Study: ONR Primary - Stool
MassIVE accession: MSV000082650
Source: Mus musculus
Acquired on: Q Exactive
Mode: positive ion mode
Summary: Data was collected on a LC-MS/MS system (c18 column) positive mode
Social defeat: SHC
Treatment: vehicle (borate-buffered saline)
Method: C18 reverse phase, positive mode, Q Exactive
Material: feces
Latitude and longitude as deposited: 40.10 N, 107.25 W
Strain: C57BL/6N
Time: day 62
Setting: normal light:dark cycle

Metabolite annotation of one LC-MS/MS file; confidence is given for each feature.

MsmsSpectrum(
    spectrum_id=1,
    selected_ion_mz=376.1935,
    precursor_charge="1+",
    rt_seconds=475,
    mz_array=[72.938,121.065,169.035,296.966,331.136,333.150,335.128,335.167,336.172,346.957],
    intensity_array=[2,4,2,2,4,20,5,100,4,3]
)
Unassigned.

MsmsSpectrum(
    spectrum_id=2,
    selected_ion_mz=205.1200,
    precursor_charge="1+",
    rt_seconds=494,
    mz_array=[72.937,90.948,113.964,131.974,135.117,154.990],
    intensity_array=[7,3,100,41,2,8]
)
Unknown.

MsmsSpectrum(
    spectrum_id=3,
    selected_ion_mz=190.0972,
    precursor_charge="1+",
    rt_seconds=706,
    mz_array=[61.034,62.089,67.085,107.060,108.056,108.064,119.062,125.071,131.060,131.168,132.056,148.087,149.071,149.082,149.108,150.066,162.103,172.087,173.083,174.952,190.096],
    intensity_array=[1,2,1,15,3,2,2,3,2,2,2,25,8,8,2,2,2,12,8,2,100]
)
Unknown.

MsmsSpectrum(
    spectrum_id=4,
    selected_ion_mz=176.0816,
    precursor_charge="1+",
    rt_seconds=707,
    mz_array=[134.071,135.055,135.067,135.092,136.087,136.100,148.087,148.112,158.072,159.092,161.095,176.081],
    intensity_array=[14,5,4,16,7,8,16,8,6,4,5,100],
    annotation=["C7H8N3+","C7H7N2O+","","","","","C8H10N3+","","C9H8N3+","","","C9H10N3O+ precursor"]
)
Ion formula C9H10N3O+; adduct and structure open.
